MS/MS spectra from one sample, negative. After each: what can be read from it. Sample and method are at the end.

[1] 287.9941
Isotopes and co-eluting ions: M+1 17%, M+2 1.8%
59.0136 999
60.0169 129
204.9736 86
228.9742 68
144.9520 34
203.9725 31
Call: Not annotated. Retention time: 187 s. Collision energy 35.

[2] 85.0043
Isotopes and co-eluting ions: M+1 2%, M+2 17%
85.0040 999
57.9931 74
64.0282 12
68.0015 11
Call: C2HN2O2-; most likely C2H2N2O2 as [M-H]-. No structure assigned. Retention time: 187 s. Collision energy 35.
Structure candidates for C2H2N2O2 [M-H]-, most likely first: 23% 1-cyano-N-hydroxyformamide, N#CC(=O)NO; 77% not listed
Annotated peaks: 57.9931 = CNO2- (loss of HCN); 68.0015 = C2N2O-•; 85.0040 = precursor

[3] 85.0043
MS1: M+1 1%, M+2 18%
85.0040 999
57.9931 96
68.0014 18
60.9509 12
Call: C2HN2O2-; most likely C2H2N2O2 as [M-H]-. No structure assigned. Retention time: 173 s. Collision energy 35.
Structure candidates for C2H2N2O2 [M-H]-, most likely first: 29% 1-cyano-N-hydroxyformamide, N#CC(=O)NO; 7% Furoxan, [O-][n+]1ccno1; 64% not listed
Annotated peaks: 57.9931 = CNO2- (loss of HCN); 68.0014 = C2N2O-•; 85.0040 = precursor

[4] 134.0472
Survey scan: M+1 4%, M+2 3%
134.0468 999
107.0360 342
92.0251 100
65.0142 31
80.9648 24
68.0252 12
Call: [M-H]- of C5H5N5: Adenine, Nc1nc[nH]c2ncnc1-2. Retention time: 193 s. Collision energy 35.
Structure candidates for C5H5N5 [M-H]-, most likely first: 94% Adenine, Nc1nc[nH]c2ncnc1-2; 6% not listed
Annotated peaks: 65.0142 = C3HN2- (loss of C2H3N3); 92.0251 = C4H2N3- (loss of CH2N2); 107.0360 = C4H3N4- (loss of HCN); 134.0468 = precursor

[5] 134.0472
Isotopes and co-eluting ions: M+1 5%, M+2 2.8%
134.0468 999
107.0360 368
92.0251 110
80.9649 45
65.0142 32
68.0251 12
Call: [M-H]- of C5H5N5: Adenine, Nc1nc[nH]c2ncnc1-2. Retention time: 169 s. Collision energy 35.
Structure candidates for C5H5N5 [M-H]-, most likely first: 94% Adenine, Nc1nc[nH]c2ncnc1-2; 6% not listed
Annotated peaks: 65.0142 = C3HN2- (loss of C2H3N3); 92.0251 = C4H2N3- (loss of CH2N2); 107.0360 = C4H3N4- (loss of HCN); 134.0468 = precursor

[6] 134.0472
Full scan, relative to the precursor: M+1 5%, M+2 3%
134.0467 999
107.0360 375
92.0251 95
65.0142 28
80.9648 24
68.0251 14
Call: [M-H]- of C5H5N5: Adenine, Nc1nc[nH]c2ncnc1-2. Retention time: 183 s. Collision energy 35.
Structure candidates for C5H5N5 [M-H]-, most likely first: 95% Adenine, Nc1nc[nH]c2ncnc1-2; 5% not listed
Annotated peaks: 65.0142 = C3HN2- (loss of C2H3N3); 92.0251 = C4H2N3- (loss of CH2N2); 107.0360 = C4H3N4- (loss of HCN); 134.0467 = precursor

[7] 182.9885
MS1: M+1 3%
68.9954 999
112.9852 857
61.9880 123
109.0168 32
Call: The ion is C3HF6O2-. Class: Organooxygen compounds. Retention time: 171 s. Collision energy 35.
Annotated peaks: 68.9954 = CF3-; 112.9852 = C2F3O2- (loss of CHF3)

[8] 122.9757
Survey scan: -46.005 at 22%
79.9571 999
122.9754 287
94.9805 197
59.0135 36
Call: The ion is C2H3O4S-. Class: Organic sulfonic acids and derivatives. Retention time: 197 s. Collision energy 35.
Annotated peaks: 94.9805 = CH3O3S- (loss of CO); 122.9754 = precursor

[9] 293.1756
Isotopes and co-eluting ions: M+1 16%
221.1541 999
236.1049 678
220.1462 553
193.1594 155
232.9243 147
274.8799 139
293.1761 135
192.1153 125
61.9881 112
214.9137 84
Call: Level 4: C17H25O4-. Retention time: 172 s. Collision energy 35.
Annotated peaks: 192.1153 = C12H16O2-•; 193.1594 = C13H21O-; 220.1462 = C14H20O2-•; 221.1541 = C14H21O2- (loss of C3H4O2); 236.1049 = C13H16O4-•; 293.1761 = precursor

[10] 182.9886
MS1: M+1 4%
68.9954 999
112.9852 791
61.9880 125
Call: The ion is C3HF6O2-. Class: Organooxygen compounds. Retention time: 175 s. Collision energy 35.
Annotated peaks: 68.9954 = CF3-; 112.9852 = C2F3O2- (loss of CHF3)

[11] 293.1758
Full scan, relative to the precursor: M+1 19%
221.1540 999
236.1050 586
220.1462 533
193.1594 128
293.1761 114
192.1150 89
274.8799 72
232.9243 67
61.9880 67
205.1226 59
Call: No annotation. Retention time: 199 s. Collision energy 35.

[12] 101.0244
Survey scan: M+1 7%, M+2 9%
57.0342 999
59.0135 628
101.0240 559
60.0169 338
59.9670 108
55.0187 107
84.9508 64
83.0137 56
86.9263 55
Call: The ion is C4H5O3-. Retention time: 171 s. Collision energy 35.
Annotated peaks: 55.0187 = C3H3O- (loss of CH2O2); 57.0342 = C3H5O- (loss of CO2); 59.0135 = C2H3O2- (loss of C2H2O); 83.0137 = C4H3O2- (loss of H2O); 101.0240 = precursor

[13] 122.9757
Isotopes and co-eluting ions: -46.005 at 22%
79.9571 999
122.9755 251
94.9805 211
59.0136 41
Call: The ion is C2H3O4S-. Class: Organic sulfonic acids and derivatives. Retention time: 191 s. Collision energy 35.
Annotated peaks: 59.0136 = C2H3O2- (loss of O2S); 94.9805 = CH3O3S- (loss of CO); 122.9755 = precursor

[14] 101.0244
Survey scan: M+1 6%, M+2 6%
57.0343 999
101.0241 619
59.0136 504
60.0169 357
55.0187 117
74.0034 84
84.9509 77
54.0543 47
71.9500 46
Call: The ion is C4H5O3-. Retention time: 180 s. Collision energy 35.
Annotated peaks: 55.0187 = C3H3O- (loss of CH2O2); 57.0343 = C3H5O- (loss of CO2); 59.0136 = C2H3O2- (loss of C2H2O); 101.0241 = precursor

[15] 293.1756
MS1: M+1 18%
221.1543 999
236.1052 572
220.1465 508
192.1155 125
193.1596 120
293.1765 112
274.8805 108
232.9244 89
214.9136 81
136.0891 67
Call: Unassigned. Retention time: 176 s. Collision energy 35.

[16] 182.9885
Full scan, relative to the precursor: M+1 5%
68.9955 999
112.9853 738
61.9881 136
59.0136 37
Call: The ion is C3HF6O2-. Class: Organooxygen compounds. Retention time: 190 s. Collision energy 35.
Annotated peaks: 68.9955 = CF3-; 112.9853 = C2F3O2- (loss of CHF3)

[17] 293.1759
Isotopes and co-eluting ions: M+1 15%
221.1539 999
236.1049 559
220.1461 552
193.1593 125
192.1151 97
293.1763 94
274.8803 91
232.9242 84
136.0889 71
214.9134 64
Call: Unknown. Retention time: 185 s. Collision energy 35.

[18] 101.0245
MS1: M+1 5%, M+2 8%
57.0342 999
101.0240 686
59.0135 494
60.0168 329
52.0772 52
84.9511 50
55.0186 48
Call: The ion is C4H5O3-. Retention time: 185 s. Collision energy 35.
Annotated peaks: 55.0186 = C3H3O- (loss of CH2O2); 57.0342 = C3H5O- (loss of CO2); 59.0135 = C2H3O2- (loss of C2H2O); 101.0240 = precursor

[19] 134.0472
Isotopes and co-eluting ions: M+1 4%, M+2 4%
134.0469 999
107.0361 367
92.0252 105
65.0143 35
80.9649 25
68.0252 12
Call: [M-H]- of C5H5N5: Adenine, Nc1nc[nH]c2ncnc1-2. Retention time: 174 s. Collision energy 35.
Structure candidates for C5H5N5 [M-H]-, most likely first: 94% Adenine, Nc1nc[nH]c2ncnc1-2; 6% not listed
Annotated peaks: 65.0143 = C3HN2- (loss of C2H3N3); 92.0252 = C4H2N3- (loss of CH2N2); 107.0361 = C4H3N4- (loss of HCN); 134.0469 = precursor

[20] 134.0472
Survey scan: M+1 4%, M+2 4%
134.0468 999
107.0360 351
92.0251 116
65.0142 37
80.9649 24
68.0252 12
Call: Neutral formula C5H5N5 ([M-H]-); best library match Adenine, SMILES c1nc(N)c2nc[nH]c2n1. Belongs to Organoheterocyclic compounds > Imidazopyrimidines. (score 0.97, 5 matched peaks). Retention time: 197 s. Collision energy 35.
Annotated peaks: 65.0142 = C3HN2- (loss of C2H3N3); 92.0251 = C4H2N3- (loss of CH2N2); 107.0360 = C4H3N4- (loss of HCN); 134.0468 = precursor

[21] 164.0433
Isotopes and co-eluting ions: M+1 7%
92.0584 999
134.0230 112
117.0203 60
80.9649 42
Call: Unknown. Retention time: 184 s. Collision energy 35.

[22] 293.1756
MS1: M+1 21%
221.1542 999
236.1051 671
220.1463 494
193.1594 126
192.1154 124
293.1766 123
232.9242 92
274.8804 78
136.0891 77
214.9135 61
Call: Not annotated. Retention time: 194 s. Collision energy 35.

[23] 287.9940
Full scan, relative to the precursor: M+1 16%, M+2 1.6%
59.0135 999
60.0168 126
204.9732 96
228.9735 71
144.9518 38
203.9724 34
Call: Not annotated. Retention time: 193 s. Collision energy 35.

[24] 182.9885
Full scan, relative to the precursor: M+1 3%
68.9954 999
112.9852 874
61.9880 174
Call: The ion is C3HF6O2-. Class: Organooxygen compounds. Retention time: 195 s. Collision energy 35.
Annotated peaks: 68.9954 = CF3-; 112.9852 = C2F3O2- (loss of CHF3)

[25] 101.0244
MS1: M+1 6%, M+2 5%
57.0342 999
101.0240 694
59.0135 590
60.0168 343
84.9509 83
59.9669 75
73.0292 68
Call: The ion is C4H5O3-. Retention time: 194 s. Collision energy 35.
Annotated peaks: 57.0342 = C3H5O- (loss of CO2); 59.0135 = C2H3O2- (loss of C2H2O); 73.0292 = C3H5O2- (loss of CO); 101.0240 = precursor

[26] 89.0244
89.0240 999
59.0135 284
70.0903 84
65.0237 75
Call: C3H5O3-; most likely C3H6O3 as [M-H]-. No structure assigned. Retention time: 183 s. Collision energy 35.
Structure candidates for C3H6O3 [M-H]-, most likely first: 36% 3-hydroxypropionic acid, O=C(O)CCO; 11% 3-(hydroxymethyl)oxiran-2-ol, OCC1OC1O; 10% Methoxyacetic acid, COCC(=O)O; 43% not listed
Annotated peaks: 59.0135 = C2H3O2- (loss of CH2O); 89.0240 = precursor

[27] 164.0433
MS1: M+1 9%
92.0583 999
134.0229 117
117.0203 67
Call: No confident match or formula. Retention time: 180 s. Collision energy 35.

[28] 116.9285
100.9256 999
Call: Unknown. Retention time: 186 s. Collision energy 35.

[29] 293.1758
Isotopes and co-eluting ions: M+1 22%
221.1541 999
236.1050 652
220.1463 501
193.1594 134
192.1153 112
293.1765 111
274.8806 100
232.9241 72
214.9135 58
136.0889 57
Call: No confident match or formula. Retention time: 190 s. Collision energy 35.

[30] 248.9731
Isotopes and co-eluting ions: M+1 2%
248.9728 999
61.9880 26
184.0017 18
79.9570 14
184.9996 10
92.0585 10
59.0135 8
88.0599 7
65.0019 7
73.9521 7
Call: Unassigned. Retention time: 187 s. Collision energy 35.

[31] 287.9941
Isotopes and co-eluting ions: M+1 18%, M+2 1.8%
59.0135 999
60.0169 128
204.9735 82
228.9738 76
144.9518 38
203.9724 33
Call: Unknown. Retention time: 167 s. Collision energy 35.

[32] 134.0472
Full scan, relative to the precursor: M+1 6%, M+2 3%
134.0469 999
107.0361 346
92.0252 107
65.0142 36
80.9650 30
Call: [M-H]- of C5H5N5: Adenine, Nc1nc[nH]c2ncnc1-2. Retention time: 179 s. Collision energy 35.
Structure candidates for C5H5N5 [M-H]-, most likely first: 95% Adenine, Nc1nc[nH]c2ncnc1-2; 5% not listed
Annotated peaks: 65.0142 = C3HN2- (loss of C2H3N3); 92.0252 = C4H2N3- (loss of CH2N2); 107.0361 = C4H3N4- (loss of HCN); 134.0469 = precursor

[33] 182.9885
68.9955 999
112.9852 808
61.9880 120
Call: The ion is C3HF6O2-. Class: Organooxygen compounds. Retention time: 186 s. Collision energy 35.
Annotated peaks: 68.9955 = CF3-; 112.9852 = C2F3O2- (loss of CHF3)

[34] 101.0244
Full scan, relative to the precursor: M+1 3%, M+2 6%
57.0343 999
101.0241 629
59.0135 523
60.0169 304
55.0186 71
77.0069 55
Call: The ion is C4H5O3-. Retention time: 199 s. Collision energy 35.
Annotated peaks: 55.0186 = C3H3O- (loss of CH2O2); 57.0343 = C3H5O- (loss of CO2); 59.0135 = C2H3O2- (loss of C2H2O); 101.0241 = precursor

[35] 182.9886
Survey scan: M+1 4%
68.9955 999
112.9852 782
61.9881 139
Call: The ion is C3HF6O2-. Class: Organooxygen compounds. Retention time: 181 s. Collision energy 35.
Annotated peaks: 68.9955 = CF3-; 112.9852 = C2F3O2- (loss of CHF3)

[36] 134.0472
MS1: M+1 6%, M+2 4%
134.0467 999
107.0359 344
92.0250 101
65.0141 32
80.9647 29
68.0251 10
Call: [M-H]- of C5H5N5: Adenine, Nc1nc[nH]c2ncnc1-2. Retention time: 188 s. Collision energy 35.
Structure candidates for C5H5N5 [M-H]-, most likely first: 95% Adenine, Nc1nc[nH]c2ncnc1-2; 5% not listed
Annotated peaks: 65.0141 = C3HN2- (loss of C2H3N3); 92.0250 = C4H2N3- (loss of CH2N2); 107.0359 = C4H3N4- (loss of HCN); 134.0467 = precursor

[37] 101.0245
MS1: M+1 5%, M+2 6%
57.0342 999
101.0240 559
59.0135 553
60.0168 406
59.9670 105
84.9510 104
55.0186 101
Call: The ion is C4H5O3-. Retention time: 175 s. Collision energy 35.
Annotated peaks: 55.0186 = C3H3O- (loss of CH2O2); 57.0342 = C3H5O- (loss of CO2); 59.0135 = C2H3O2- (loss of C2H2O); 101.0240 = precursor

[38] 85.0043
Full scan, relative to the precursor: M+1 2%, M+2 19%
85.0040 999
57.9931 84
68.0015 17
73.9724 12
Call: C2HN2O2-; most likely C2H2N2O2 as [M-H]-. No structure assigned. Retention time: 177 s. Collision energy 35.
Structure candidates for C2H2N2O2 [M-H]-, most likely first: 26% 1-cyano-N-hydroxyformamide, N#CC(=O)NO; 74% not listed
Annotated peaks: 57.9931 = CNO2- (loss of HCN); 68.0015 = C2N2O-•; 85.0040 = precursor

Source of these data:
Source: Homo sapiens
MS platform: Thermo Orbitrap Fusion Lumos Tribrid
Preparation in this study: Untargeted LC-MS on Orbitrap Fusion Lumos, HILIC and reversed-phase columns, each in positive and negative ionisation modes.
Sample metadata: material: pre-infusion CD19 CAR-T cells; clinical group: leukemia; method: HILIC negative mode; sample source: CAR-T cells; outcome: Long term responders
Dataset: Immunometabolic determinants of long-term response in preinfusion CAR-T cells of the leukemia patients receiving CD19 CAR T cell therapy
